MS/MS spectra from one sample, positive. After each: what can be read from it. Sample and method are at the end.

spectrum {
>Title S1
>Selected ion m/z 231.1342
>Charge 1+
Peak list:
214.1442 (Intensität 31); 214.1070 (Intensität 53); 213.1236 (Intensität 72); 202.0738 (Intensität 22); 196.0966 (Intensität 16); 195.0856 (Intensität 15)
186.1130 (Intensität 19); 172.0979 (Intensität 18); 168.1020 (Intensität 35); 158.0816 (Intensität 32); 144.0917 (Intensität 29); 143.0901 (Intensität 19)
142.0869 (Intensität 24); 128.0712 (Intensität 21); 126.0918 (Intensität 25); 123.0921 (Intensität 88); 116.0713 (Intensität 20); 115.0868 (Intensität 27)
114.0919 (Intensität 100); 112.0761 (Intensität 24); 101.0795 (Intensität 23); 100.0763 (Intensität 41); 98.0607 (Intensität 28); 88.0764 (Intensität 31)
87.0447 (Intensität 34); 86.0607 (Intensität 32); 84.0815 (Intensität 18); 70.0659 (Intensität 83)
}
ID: Composition C10H19N2O4+; not identified further. RT 43 s.
Fragment ions: m/z 213.1236 C10H17N2O3+ loss of H2O | m/z 186.1130 C9H16NO3+ loss of CH3NO | m/z 172.0979 C8H14NO3+ loss of C2H5NO | m/z 168.1020 C9H14NO2+ loss of CH5NO2 | m/z 158.0816 C7H12NO3+ loss of C3H7NO | m/z 142.0869 C7H12NO2+ loss of C3H7NO2 | m/z 128.0712 C6H10NO2+ | m/z 126.0918 C7H12NO+ | m/z 123.0921 C7H11N2+ | m/z 116.0713 C5H10NO2+ | m/z 115.0868 C5H11N2O+ | m/z 114.0919 C6H12NO+ | m/z 112.0761 C6H10NO+ | m/z 100.0763 C5H10NO+ | m/z 98.0607 C5H8NO+ | m/z 88.0764 C4H10NO+ | m/z 87.0447 C4H7O2+ | m/z 86.0607 C4H8NO+ | m/z 84.0815 C5H10N+ | m/z 70.0659 C4H8N+

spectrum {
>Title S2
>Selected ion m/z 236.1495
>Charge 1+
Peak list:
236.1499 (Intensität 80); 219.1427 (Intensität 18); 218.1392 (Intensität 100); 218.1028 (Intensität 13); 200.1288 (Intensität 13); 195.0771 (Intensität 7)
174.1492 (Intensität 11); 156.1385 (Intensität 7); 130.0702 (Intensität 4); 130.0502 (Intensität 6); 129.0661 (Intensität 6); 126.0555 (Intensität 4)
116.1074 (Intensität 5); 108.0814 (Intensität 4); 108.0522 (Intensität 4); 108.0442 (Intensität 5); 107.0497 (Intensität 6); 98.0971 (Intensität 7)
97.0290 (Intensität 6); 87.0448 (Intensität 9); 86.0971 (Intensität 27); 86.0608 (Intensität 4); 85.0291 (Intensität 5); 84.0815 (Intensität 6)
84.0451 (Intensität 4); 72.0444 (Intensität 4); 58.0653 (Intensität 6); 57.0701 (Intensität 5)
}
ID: Likely formula C10H21NO5 ([M+H]+, ion C10H22NO5+). RT 44 s.
Fragment ions: m/z 236.1499 C10H22NO5+ (precursor) | m/z 218.1392 C10H20NO4+ loss of H2O | m/z 200.1288 C10H18NO3+ loss of 2 H2O | m/z 174.1492 C9H20NO2+ loss of CH2O3 | m/z 156.1385 C9H18NO+ loss of CH4O4 | m/z 126.0555 C6H8NO2+ | m/z 116.1074 C6H14NO+ | m/z 108.0814 C7H10N+ | m/z 108.0442 C6H6NO+ | m/z 107.0497 C7H7O+ | m/z 98.0971 C6H12N+ | m/z 97.0290 C5H5O2+ | m/z 87.0448 C4H7O2+ | m/z 86.0971 C5H12N+ | m/z 85.0291 C4H5O2+ | m/z 84.0815 C5H10N+ | m/z 72.0444 C3H6NO+ | m/z 58.0653 C3H8N+ | m/z 57.0701 C4H9+

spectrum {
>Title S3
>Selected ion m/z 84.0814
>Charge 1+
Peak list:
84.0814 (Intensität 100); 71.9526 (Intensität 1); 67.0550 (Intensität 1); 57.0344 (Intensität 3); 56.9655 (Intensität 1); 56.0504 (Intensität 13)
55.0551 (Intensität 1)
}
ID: Composition C5H10N+; not identified further. RT 44 s.
Possible structures for C5H9N [M+H]+ (probability): Pentanenitrile, CCCCC#N (0.16) | 2-methyl-3-methylideneazetidine, C=C1CNC1C (0.04) | something else (0.80)
Fragment ions: m/z 84.0814 C5H10N+ (precursor) | m/z 67.0550 C5H7+ loss of NH3 | m/z 56.0504 C3H6N+ loss of C2H4 | m/z 55.0551 C4H7+ loss of CH3N

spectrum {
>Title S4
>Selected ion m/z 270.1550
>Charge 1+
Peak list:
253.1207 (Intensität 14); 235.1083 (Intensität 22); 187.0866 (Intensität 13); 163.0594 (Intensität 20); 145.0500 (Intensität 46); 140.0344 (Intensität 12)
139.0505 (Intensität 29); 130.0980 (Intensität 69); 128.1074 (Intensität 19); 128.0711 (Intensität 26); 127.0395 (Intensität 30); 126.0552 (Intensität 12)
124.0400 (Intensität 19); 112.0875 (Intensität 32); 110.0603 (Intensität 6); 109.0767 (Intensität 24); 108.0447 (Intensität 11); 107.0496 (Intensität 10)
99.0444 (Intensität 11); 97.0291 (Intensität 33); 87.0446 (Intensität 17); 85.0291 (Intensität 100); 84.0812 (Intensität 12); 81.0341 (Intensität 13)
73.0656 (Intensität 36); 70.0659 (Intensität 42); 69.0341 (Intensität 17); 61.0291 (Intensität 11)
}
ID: Composition C10H24NO7+; not identified further. RT 44 s.
Fragment ions: m/z 145.0500 C6H9O4+ | m/z 127.0395 C6H7O3+ | m/z 107.0496 C7H7O+ | m/z 99.0444 C5H7O2+ | m/z 97.0291 C5H5O2+ | m/z 87.0446 C4H7O2+ | m/z 85.0291 C4H5O2+ | m/z 81.0341 C5H5O+ | m/z 73.0656 C4H9O+ | m/z 69.0341 C4H5O+ | m/z 61.0291 C2H5O2+

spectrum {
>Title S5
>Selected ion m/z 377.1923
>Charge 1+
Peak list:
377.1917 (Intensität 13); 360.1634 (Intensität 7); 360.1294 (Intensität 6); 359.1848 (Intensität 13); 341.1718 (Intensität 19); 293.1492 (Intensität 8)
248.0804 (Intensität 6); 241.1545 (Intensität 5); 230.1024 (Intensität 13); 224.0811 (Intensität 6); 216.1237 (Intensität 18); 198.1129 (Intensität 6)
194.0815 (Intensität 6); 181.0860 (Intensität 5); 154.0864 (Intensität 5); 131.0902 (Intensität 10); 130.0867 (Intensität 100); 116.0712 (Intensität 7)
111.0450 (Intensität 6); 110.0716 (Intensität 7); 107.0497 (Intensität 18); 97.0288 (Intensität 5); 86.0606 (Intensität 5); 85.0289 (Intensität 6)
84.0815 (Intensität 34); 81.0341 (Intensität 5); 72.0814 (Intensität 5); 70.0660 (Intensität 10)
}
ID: Likely formula C16H28N2O8 ([M+H]+, ion C16H29N2O8+). RT 45 s.
Fragment ions: m/z 377.1917 C16H29N2O8+ (precursor) | m/z 341.1718 C16H25N2O6+ loss of 2 H2O | m/z 216.1237 C10H18NO4+ | m/z 198.1129 C10H16NO3+ | m/z 194.0815 C10H12NO3+ | m/z 181.0860 C10H13O3+ | m/z 154.0864 C8H12NO2+ | m/z 130.0867 C6H12NO2+ | m/z 116.0712 C5H10NO2+ | m/z 111.0450 C6H7O2+ | m/z 107.0497 C7H7O+ | m/z 97.0288 C5H5O2+ | m/z 86.0606 C4H8NO+ | m/z 85.0289 C4H5O2+ | m/z 84.0815 C5H10N+ | m/z 81.0341 C5H5O+ | m/z 72.0814 C4H10N+ | m/z 70.0660 C4H8N+

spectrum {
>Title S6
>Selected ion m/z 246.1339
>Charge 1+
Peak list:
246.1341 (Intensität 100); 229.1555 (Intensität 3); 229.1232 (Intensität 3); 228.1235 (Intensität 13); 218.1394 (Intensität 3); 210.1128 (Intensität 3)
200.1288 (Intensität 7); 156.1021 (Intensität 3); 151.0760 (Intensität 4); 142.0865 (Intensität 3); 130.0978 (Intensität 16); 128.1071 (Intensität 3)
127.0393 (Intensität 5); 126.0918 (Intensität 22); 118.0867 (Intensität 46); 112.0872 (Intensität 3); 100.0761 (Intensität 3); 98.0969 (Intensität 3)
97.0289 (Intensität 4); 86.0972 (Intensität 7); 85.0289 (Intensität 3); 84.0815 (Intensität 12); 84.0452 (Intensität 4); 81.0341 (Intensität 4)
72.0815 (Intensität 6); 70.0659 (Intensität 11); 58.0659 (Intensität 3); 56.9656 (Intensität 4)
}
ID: Composition C11H20NO5+; not identified further. RT 46 s.
Fragment ions: m/z 246.1341 C11H20NO5+ (precursor) | m/z 228.1235 C11H18NO4+ loss of H2O | m/z 218.1394 C10H20NO4+ loss of CO | m/z 210.1128 C11H16NO3+ loss of 2 H2O | m/z 200.1288 C10H18NO3+ loss of CH2O2 | m/z 156.1021 C8H14NO2+ loss of C3H6O3 | m/z 151.0760 C9H11O2+ loss of C2H9NO3 | m/z 142.0865 C7H12NO2+ | m/z 128.1071 C7H14NO+ | m/z 127.0393 C6H7O3+ | m/z 126.0918 C7H12NO+ | m/z 118.0867 C5H12NO2+ | m/z 100.0761 C5H10NO+ | m/z 98.0969 C6H12N+ | m/z 97.0289 C5H5O2+ | m/z 86.0972 C5H12N+ | m/z 85.0289 C4H5O2+ | m/z 84.0815 C5H10N+ | m/z 84.0452 C4H6NO+ | m/z 81.0341 C5H5O+ | m/z 72.0815 C4H10N+ | m/z 70.0659 C4H8N+ | m/z 58.0659 C3H8N+

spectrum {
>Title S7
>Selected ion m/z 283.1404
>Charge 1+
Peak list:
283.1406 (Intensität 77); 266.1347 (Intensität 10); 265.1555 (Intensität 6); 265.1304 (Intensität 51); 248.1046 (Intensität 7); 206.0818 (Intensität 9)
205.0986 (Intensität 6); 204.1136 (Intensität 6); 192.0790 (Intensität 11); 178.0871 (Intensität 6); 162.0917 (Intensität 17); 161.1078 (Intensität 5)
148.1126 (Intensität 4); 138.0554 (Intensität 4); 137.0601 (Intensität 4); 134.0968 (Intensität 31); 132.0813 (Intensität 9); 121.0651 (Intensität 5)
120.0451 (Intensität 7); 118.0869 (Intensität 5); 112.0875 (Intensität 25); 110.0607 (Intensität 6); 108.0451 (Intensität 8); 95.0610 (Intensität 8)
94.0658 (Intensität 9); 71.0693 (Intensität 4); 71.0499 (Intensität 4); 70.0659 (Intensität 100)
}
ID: Likely formula C12H18N4O4 ([M+H]+, ion C12H19N4O4+). RT 46 s.
Possible structures for C12H18N4O4 [M+H]+ (probability): N=C(N)NCCCC(C(=O)O)n1c(C=O)ccc1CO (in silico) (0.13) | NC(N)=NCCCC(N=Cc1ccc(CO)o1)C(=O)O (0.09) | something else (0.78)
Fragment ions: m/z 283.1406 C12H19N4O4+ (precursor) | m/z 265.1304 C12H17N4O3+ loss of H2O | m/z 248.1046 C12H14N3O3+ loss of H2O + NH3 | m/z 206.0818 C11H12NO3+ loss of CH7N3O | m/z 205.0986 C11H13N2O2+ loss of CH6N2O2 | m/z 204.1136 C11H14N3O+ loss of CH5NO3 | m/z 178.0871 C10H12NO2+ | m/z 162.0917 C10H12NO+ | m/z 161.1078 C10H13N2+ | m/z 138.0554 C7H8NO2+ | m/z 137.0601 C8H9O2+ | m/z 134.0968 C9H12N+ | m/z 132.0813 C9H10N+ | m/z 121.0651 C8H9O+ | m/z 120.0451 C7H6NO+ | m/z 118.0869 C5H12NO2+ | m/z 112.0875 C5H10N3+ | m/z 110.0607 C6H8NO+ | m/z 108.0451 C6H6NO+ | m/z 95.0610 C5H7N2+ | m/z 94.0658 C6H8N+ | m/z 71.0499 C4H7O+ | m/z 70.0659 C4H8N+

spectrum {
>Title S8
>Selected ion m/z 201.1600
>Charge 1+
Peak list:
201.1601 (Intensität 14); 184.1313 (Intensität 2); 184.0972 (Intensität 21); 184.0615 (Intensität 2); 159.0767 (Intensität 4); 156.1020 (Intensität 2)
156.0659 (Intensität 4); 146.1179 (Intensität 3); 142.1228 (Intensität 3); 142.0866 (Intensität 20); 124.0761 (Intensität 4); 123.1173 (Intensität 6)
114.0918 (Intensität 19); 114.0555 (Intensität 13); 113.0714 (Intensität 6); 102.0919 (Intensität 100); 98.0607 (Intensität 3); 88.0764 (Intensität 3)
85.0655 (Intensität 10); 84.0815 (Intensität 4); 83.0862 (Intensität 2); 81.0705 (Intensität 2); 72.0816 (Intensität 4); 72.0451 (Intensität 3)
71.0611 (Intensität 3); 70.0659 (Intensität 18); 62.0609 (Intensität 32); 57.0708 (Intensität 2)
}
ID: Composition C10H21N2O2+; not identified further. RT 50 s.
Fragment ions: m/z 201.1601 C10H21N2O2+ (precursor) | m/z 142.0866 C7H12NO2+ loss of C3H9N | m/z 124.0761 C7H10NO+ loss of C3H11NO | m/z 123.1173 C9H15+ loss of CH6N2O2 | m/z 114.0918 C6H12NO+ loss of C4H9NO | m/z 114.0555 C5H8NO2+ loss of C5H13N | m/z 113.0714 C5H9N2O+ loss of C5H12O | m/z 102.0919 C5H12NO+ loss of C5H9NO | m/z 85.0655 C5H9O+ | m/z 72.0816 C4H10N+ | m/z 70.0659 C4H8N+ | m/z 62.0609 C2H8NO+

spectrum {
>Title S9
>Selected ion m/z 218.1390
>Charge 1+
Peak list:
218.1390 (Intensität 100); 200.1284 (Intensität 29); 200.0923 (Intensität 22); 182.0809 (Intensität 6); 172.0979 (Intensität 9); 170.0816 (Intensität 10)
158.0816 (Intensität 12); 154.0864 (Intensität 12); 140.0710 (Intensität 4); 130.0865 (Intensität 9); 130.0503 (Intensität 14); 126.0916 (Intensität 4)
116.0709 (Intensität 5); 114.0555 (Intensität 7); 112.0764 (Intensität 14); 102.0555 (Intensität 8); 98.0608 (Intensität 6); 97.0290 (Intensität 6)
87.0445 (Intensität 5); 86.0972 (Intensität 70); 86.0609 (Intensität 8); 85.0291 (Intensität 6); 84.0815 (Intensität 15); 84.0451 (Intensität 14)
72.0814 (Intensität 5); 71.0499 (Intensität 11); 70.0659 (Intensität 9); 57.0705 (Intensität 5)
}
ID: Composition C10H20NO4+; not identified further. RT 52 s.
Fragment ions: m/z 218.1390 C10H20NO4+ (precursor) | m/z 200.1284 C10H18NO3+ loss of H2O | m/z 172.0979 C8H14NO3+ loss of C2H6O | m/z 170.0816 C8H12NO3+ loss of C2H8O | m/z 158.0816 C7H12NO3+ loss of C3H8O | m/z 154.0864 C8H12NO2+ loss of C2H8O2 | m/z 140.0710 C7H10NO2+ loss of C3H10O2 | m/z 130.0865 C6H12NO2+ loss of C4H8O2 | m/z 130.0503 C5H8NO3+ loss of C5H12O | m/z 126.0916 C7H12NO+ loss of C3H8O3 | m/z 116.0709 C5H10NO2+ | m/z 114.0555 C5H8NO2+ | m/z 112.0764 C6H10NO+ | m/z 102.0555 C4H8NO2+ | m/z 98.0608 C5H8NO+ | m/z 97.0290 C5H5O2+ | m/z 87.0445 C4H7O2+ | m/z 86.0972 C5H12N+ | m/z 86.0609 C4H8NO+ | m/z 85.0291 C4H5O2+ | m/z 84.0815 C5H10N+ | m/z 84.0451 C4H6NO+ | m/z 72.0814 C4H10N+ | m/z 71.0499 C4H7O+ | m/z 70.0659 C4H8N+ | m/z 57.0705 C4H9+

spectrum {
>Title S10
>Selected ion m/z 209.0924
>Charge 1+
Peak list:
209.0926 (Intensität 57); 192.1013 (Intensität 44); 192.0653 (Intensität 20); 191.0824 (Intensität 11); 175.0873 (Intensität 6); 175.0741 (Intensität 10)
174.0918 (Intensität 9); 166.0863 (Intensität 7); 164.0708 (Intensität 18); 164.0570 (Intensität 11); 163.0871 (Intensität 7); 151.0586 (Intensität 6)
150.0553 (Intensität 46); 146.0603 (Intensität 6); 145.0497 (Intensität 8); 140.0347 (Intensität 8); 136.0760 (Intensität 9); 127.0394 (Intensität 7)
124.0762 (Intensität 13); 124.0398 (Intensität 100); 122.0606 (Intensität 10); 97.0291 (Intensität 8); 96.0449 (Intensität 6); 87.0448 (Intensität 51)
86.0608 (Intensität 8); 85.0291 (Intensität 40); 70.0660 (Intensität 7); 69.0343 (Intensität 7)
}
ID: Composition C10H13N2O3+; not identified further. RT 52 s.
Fragment ions: m/z 209.0926 C10H13N2O3+ (precursor) | m/z 191.0824 C10H11N2O2+ loss of H2O | m/z 166.0863 C9H12NO2+ loss of HNCO | m/z 164.0708 C9H10NO2+ loss of CH3NO | m/z 163.0871 C9H11N2O+ loss of CH2O2 | m/z 150.0553 C8H8NO2+ loss of C2H5NO | m/z 146.0603 C9H8NO+ loss of CH5NO2 | m/z 140.0347 C6H6NO3+ loss of C4H7N | m/z 136.0760 C8H10NO+ loss of C2H3NO2 | m/z 127.0394 C6H7O3+ loss of C4H6N2 | m/z 124.0762 C7H10NO+ loss of C3H3NO2 | m/z 124.0398 C6H6NO2+ loss of C4H7NO | m/z 122.0606 C7H8NO+ loss of C3H5NO2 | m/z 97.0291 C5H5O2+ | m/z 96.0449 C5H6NO+ | m/z 87.0448 C4H7O2+ | m/z 86.0608 C4H8NO+ | m/z 85.0291 C4H5O2+ | m/z 70.0660 C4H8N+ | m/z 69.0343 C4H5O+

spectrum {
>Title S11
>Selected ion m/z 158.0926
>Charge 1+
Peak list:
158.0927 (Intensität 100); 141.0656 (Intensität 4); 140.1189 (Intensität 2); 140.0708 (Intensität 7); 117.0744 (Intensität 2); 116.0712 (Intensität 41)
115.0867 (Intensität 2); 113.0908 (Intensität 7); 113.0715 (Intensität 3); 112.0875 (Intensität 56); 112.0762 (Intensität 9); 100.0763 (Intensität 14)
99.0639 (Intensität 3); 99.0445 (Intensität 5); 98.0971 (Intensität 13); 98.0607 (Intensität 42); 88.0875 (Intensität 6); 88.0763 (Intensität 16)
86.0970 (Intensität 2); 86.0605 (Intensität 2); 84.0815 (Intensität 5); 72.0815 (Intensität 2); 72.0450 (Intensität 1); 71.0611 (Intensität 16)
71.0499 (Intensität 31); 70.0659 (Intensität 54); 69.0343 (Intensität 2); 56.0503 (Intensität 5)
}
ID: Likely formula C6H11N3O2 ([M+H]+, ion C6H12N3O2+). RT 54 s.
Fragment ions: m/z 158.0927 C6H12N3O2+ (precursor) | m/z 141.0656 C6H9N2O2+ loss of NH3 | m/z 116.0712 C5H10NO2+ loss of CH2N2 | m/z 115.0867 C5H11N2O+ loss of HNCO | m/z 113.0715 C5H9N2O+ loss of CH3NO | m/z 112.0875 C5H10N3+ loss of CH2O2 | m/z 100.0763 C5H10NO+ loss of CH2N2O | m/z 99.0445 C5H7O2+ loss of CH5N3 | m/z 98.0607 C5H8NO+ loss of CH4N2O | m/z 88.0875 C3H10N3+ loss of C3H2O2 | m/z 88.0763 C4H10NO+ loss of C2H2N2O | m/z 86.0605 C4H8NO+ loss of C2H4N2O | m/z 84.0815 C5H10N+ loss of CH2N2O2 | m/z 71.0611 C3H7N2+ loss of C3H5NO2 | m/z 71.0499 C4H7O+ loss of C2H5N3O | m/z 70.0659 C4H8N+ loss of C2H4N2O2 | m/z 56.0503 C3H6N+

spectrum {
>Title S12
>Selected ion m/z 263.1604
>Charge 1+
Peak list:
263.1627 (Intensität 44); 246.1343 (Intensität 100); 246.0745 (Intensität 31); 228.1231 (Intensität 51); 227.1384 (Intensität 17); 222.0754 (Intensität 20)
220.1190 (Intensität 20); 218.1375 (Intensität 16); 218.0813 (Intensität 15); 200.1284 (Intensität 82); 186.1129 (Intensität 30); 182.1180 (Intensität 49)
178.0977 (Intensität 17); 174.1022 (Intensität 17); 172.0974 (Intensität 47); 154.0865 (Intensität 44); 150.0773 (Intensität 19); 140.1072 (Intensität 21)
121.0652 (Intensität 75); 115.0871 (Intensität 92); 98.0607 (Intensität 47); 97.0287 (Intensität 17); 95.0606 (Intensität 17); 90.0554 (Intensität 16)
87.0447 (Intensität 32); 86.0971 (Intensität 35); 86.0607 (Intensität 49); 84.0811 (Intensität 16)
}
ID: Composition C11H23N2O5+; not identified further. RT 54 s.
Fragment ions: m/z 263.1627 C11H23N2O5+ (precursor) | m/z 246.1343 C11H20NO5+ loss of NH3 | m/z 220.1190 C9H18NO5+ loss of C2H5N | m/z 200.1284 C10H18NO3+ loss of CH5NO2 | m/z 186.1129 C9H16NO3+ loss of C2H7NO2 | m/z 182.1180 C10H16NO2+ loss of CH7NO3 | m/z 172.0974 C8H14NO3+ loss of C3H9NO2 | m/z 154.0865 C8H12NO2+ | m/z 150.0773 C5H12NO4+ | m/z 140.1072 C8H14NO+ | m/z 121.0652 C8H9O+ | m/z 115.0871 C5H11N2O+ | m/z 98.0607 C5H8NO+ | m/z 97.0287 C5H5O2+ | m/z 95.0606 C5H7N2+ | m/z 90.0554 C3H8NO2+ | m/z 87.0447 C4H7O2+ | m/z 86.0971 C5H12N+ | m/z 86.0607 C4H8NO+ | m/z 84.0811 C5H10N+

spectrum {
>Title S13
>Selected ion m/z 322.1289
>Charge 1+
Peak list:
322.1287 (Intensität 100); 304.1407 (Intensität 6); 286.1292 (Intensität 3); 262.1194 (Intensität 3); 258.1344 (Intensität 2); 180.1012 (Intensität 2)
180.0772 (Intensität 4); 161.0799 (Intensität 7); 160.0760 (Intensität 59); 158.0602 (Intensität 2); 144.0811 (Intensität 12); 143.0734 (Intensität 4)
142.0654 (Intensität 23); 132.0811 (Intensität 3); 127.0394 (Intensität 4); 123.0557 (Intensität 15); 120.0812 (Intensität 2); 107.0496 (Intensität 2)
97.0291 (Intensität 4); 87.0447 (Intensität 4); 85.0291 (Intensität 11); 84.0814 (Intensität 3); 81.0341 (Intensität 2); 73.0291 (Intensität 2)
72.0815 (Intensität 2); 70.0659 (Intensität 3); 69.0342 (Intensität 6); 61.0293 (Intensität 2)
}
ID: Likely formula C16H19NO6 ([M+H]+, ion C16H20NO6+). RT 55 s.
Fragment ions: m/z 322.1287 C16H20NO6+ (precursor) | m/z 160.0760 C10H10NO+ | m/z 144.0811 C10H10N+ | m/z 142.0654 C10H8N+ | m/z 132.0811 C9H10N+ | m/z 127.0394 C6H7O3+ | m/z 97.0291 C5H5O2+ | m/z 87.0447 C4H7O2+ | m/z 85.0291 C4H5O2+ | m/z 84.0814 C5H10N+ | m/z 73.0291 C3H5O2+ | m/z 72.0815 C4H10N+ | m/z 70.0659 C4H8N+ | m/z 69.0342 C4H5O+

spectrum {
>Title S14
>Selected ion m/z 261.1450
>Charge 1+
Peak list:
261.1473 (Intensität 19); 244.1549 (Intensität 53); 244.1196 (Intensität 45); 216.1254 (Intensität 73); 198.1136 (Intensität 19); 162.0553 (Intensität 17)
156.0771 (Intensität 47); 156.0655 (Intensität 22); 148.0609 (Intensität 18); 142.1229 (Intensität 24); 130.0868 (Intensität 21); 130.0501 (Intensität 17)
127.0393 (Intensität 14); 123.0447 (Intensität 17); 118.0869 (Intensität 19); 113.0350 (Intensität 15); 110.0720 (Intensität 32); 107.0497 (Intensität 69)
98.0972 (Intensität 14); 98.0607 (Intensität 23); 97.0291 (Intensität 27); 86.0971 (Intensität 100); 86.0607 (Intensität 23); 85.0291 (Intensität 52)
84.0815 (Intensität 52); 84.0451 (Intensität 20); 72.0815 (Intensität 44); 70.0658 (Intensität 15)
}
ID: Composition C11H21N2O5+; not identified further. Likely class: Carboxylic acids and derivatives. RT 57 s.
Fragment ions: m/z 261.1473 C11H21N2O5+ (precursor) | m/z 244.1196 C11H18NO5+ loss of NH3 | m/z 198.1136 C10H16NO3+ loss of CH5NO2 | m/z 162.0553 C9H8NO2+ loss of C2H13NO3 | m/z 156.0655 C7H10NO3+ | m/z 148.0609 C5H10NO4+ | m/z 142.1229 C8H16NO+ | m/z 130.0868 C6H12NO2+ | m/z 130.0501 C5H8NO3+ | m/z 127.0393 C6H7O3+ | m/z 123.0447 C7H7O2+ | m/z 118.0869 C5H12NO2+ | m/z 113.0350 C4H5N2O2+ | m/z 107.0497 C7H7O+ | m/z 98.0972 C6H12N+ | m/z 98.0607 C5H8NO+ | m/z 97.0291 C5H5O2+ | m/z 86.0971 C5H12N+ | m/z 86.0607 C4H8NO+ | m/z 85.0291 C4H5O2+ | m/z 84.0815 C5H10N+ | m/z 84.0451 C4H6NO+ | m/z 72.0815 C4H10N+ | m/z 70.0658 C4H8N+

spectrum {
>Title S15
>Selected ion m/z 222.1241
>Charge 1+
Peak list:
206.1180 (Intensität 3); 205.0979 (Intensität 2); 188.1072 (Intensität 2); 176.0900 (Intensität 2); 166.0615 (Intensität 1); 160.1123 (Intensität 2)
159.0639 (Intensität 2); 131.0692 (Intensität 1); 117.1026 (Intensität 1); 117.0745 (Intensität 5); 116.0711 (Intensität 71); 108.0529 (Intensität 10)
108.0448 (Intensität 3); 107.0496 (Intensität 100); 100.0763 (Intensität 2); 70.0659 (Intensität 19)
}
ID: Tentative composition C11H16N3O2+. RT 57 s.
Fragment ions: m/z 116.0711 C5H10NO2+ | m/z 107.0496 C7H7O+ | m/z 70.0659 C4H8N+

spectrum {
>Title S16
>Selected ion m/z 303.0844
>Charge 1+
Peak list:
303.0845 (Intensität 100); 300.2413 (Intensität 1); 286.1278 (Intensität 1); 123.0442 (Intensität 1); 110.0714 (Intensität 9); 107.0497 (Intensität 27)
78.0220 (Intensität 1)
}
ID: Likely formula C11H20O7 ([M+K]+, ion C11H20KO7+). This ion alone may not settle the call. RT 58 s.
Fragment ions: m/z 303.0845 C11H20KO7+ (precursor) | m/z 123.0442 C7H7O2+ | m/z 107.0497 C7H7O+

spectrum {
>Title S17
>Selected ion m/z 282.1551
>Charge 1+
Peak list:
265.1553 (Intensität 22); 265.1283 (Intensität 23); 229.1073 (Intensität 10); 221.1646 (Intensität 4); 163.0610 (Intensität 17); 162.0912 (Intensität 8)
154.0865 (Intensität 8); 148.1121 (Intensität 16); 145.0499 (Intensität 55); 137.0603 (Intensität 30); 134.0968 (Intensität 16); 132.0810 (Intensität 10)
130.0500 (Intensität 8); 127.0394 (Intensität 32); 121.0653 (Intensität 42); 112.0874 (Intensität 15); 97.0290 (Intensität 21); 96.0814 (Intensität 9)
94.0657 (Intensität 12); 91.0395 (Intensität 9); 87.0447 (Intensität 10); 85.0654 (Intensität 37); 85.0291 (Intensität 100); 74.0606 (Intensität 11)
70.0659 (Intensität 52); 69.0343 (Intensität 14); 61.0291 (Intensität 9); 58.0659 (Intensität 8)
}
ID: Composition C11H24NO7+; not identified further. RT 58 s.
Fragment ions: m/z 229.1073 C11H17O5+ loss of 2 H2O + NH3 | m/z 163.0610 C6H11O5+ | m/z 162.0912 C10H12NO+ | m/z 154.0865 C8H12NO2+ | m/z 145.0499 C6H9O4+ | m/z 137.0603 C8H9O2+ | m/z 127.0394 C6H7O3+ | m/z 121.0653 C8H9O+ | m/z 97.0290 C5H5O2+ | m/z 91.0395 C3H7O3+ | m/z 87.0447 C4H7O2+ | m/z 85.0654 C5H9O+ | m/z 85.0291 C4H5O2+ | m/z 69.0343 C4H5O+ | m/z 61.0291 C2H5O2+

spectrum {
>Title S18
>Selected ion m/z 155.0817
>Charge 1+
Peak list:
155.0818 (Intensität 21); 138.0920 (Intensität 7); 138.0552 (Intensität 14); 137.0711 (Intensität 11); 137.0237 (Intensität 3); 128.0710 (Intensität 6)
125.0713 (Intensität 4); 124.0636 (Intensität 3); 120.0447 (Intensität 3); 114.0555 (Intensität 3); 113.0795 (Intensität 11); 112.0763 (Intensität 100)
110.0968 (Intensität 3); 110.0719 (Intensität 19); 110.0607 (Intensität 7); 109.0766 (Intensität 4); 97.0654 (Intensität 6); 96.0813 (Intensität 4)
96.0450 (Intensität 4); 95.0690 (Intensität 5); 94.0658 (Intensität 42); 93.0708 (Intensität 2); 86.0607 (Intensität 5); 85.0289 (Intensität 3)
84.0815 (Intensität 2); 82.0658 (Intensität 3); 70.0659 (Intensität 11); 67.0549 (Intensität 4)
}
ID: Likely formula C7H10N2O2 ([M+H]+, ion C7H11N2O2+). RT 58 s.
Fragment ions: m/z 155.0818 C7H11N2O2+ (precursor) | m/z 138.0552 C7H8NO2+ loss of NH3 | m/z 137.0711 C7H9N2O+ loss of H2O | m/z 128.0710 C6H10NO2+ loss of HCN | m/z 112.0763 C6H10NO+ loss of HNCO | m/z 110.0607 C6H8NO+ loss of CH3NO | m/z 97.0654 C6H9O+ loss of CH2N2O | m/z 96.0813 C6H10N+ loss of CHNO2 | m/z 94.0658 C6H8N+ loss of CH3NO2 | m/z 86.0607 C4H8NO+ loss of C3H3NO | m/z 70.0659 C4H8N+ loss of C3H3NO2 | m/z 67.0549 C5H7+ loss of C2H4N2O2

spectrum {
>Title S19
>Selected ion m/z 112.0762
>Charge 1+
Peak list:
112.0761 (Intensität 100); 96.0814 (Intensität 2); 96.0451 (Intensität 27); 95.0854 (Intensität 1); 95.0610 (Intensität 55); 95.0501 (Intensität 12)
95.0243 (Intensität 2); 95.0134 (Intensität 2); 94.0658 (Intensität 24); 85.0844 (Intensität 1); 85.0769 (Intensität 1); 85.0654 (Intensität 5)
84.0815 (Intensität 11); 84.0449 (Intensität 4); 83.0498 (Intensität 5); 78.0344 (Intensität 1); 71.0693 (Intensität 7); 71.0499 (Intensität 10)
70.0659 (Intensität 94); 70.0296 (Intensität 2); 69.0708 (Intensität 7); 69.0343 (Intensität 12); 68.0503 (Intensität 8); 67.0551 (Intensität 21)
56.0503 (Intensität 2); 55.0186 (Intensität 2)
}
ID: Composition C6H10NO+; not identified further. RT 58 s.
Possible structures (probability): vigabatrin, C=CC(N)CCC(=O)O as [M+H-H2O]+ (0.18) | 1,2,3,6-tetrahydroazepin-7-one, O=C1CC=CCCN1 as [M+H]+ (0.10) | 4-methyl-2,5-dihydro-1H-pyridin-6-one, CC1=CCNC(=O)C1 as [M+H]+ (0.07) | 4-prop-1-en-2-ylazetidin-2-one, C=C(C)C1CC(=O)N1 as [M+H]+ (0.03) | something else (0.62)
Fragment ions: m/z 112.0761 C6H10NO+ (precursor) | m/z 96.0451 C5H6NO+ loss of CH4 | m/z 95.0501 C6H7O+ loss of NH3 | m/z 94.0658 C6H8N+ loss of H2O | m/z 85.0654 C5H9O+ loss of HCN | m/z 84.0815 C5H10N+ loss of CO | m/z 83.0498 C5H7O+ loss of CH3N | m/z 71.0499 C4H7O+ loss of C2H3N | m/z 70.0659 C4H8N+ loss of C2H2O | m/z 69.0708 C5H9+ loss of HNCO | m/z 69.0343 C4H5O+ loss of C2H5N | m/z 68.0503 C4H6N+ loss of C2H4O | m/z 67.0551 C5H7+ loss of CH3NO

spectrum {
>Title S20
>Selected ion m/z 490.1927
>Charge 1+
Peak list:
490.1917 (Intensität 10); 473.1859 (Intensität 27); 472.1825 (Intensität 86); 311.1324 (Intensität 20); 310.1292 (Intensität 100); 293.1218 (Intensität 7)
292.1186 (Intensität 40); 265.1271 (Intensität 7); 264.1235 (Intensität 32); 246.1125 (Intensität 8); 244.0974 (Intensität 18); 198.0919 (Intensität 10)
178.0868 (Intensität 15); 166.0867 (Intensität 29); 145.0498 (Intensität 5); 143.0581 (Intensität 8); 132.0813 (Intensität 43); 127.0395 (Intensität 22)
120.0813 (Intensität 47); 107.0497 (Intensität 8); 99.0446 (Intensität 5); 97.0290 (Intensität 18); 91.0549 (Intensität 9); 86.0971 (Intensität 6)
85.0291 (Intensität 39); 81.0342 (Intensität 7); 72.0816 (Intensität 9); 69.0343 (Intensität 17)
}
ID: Composition C21H32NO12+; not identified further. RT 59 s.
Fragment ions: m/z 490.1917 C21H32NO12+ (precursor) | m/z 472.1825 C21H30NO11+ loss of H2O | m/z 310.1292 C15H20NO6+ | m/z 292.1186 C15H18NO5+ | m/z 264.1235 C14H18NO4+ | m/z 244.0974 C14H14NO3+ | m/z 198.0919 C13H12NO+ | m/z 178.0868 C10H12NO2+ | m/z 166.0867 C9H12NO2+ | m/z 145.0498 C6H9O4+ | m/z 132.0813 C9H10N+ | m/z 127.0395 C6H7O3+ | m/z 120.0813 C8H10N+ | m/z 107.0497 C7H7O+ | m/z 99.0446 C5H7O2+ | m/z 97.0290 C5H5O2+ | m/z 91.0549 C7H7+ | m/z 86.0971 C5H12N+ | m/z 85.0291 C4H5O2+ | m/z 81.0342 C5H5O+ | m/z 72.0816 C4H10N+ | m/z 69.0343 C4H5O+

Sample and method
Sample origin: Cyrtopodium glutiniferum
Mass spectrometer: Q Exactive Plus
Preparation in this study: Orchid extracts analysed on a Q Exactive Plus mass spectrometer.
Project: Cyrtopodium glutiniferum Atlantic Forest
